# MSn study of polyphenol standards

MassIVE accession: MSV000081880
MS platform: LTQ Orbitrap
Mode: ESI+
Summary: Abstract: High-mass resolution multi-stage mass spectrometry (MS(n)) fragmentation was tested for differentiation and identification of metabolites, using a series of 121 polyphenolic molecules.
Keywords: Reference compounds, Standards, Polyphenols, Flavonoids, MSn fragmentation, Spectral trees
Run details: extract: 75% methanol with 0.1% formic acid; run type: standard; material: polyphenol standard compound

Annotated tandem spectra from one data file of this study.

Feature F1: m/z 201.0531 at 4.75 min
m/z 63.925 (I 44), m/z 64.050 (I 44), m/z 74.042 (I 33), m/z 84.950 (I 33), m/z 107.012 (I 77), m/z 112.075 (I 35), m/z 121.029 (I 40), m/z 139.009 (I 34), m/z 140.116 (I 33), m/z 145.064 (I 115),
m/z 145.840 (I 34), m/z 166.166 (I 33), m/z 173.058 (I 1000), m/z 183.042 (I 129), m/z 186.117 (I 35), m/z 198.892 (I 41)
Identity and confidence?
Composition C12H9O3+; not identified further.
Fragment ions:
  m/z 183.042 C12H7O2+ (loss of H2O)
  m/z 173.058 C11H9O2+ (loss of CO)
  m/z 145.064 C10H9O+ (loss of C2O2)
  m/z 121.029 C7H5O2+ (loss of C5H4O)

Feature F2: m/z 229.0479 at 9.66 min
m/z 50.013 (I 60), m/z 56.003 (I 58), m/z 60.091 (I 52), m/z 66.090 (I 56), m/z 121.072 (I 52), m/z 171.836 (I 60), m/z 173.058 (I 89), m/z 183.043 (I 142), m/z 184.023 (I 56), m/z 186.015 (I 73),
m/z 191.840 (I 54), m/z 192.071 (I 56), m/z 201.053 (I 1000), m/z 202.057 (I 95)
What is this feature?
Composition C13H9O4+; not identified further.
Fragment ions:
  m/z 201.053 C12H9O3+ (loss of CO)
  m/z 183.043 C12H7O2+ (loss of CH2O2)
  m/z 173.058 C11H9O2+ (loss of C2O2)

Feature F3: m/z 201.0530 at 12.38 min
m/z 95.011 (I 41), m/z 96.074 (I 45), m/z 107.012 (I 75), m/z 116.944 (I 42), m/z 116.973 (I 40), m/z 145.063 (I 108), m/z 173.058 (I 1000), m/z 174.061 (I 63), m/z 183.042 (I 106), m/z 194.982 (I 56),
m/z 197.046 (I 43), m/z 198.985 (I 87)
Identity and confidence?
Composition C12H9O3+; not identified further.
Fragment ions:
  m/z 183.042 C12H7O2+ (loss of H2O)
  m/z 173.058 C11H9O2+ (loss of CO)
  m/z 145.063 C10H9O+ (loss of C2O2)

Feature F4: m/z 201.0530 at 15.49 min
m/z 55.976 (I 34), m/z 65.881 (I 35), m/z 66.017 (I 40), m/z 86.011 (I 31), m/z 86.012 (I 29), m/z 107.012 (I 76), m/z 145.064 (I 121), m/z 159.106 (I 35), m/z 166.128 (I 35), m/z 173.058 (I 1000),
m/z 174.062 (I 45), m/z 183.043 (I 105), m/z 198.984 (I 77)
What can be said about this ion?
Composition C12H9O3+; not identified further.
Fragment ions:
  m/z 183.043 C12H7O2+ (loss of H2O)
  m/z 173.058 C11H9O2+ (loss of CO)
  m/z 145.064 C10H9O+ (loss of C2O2)
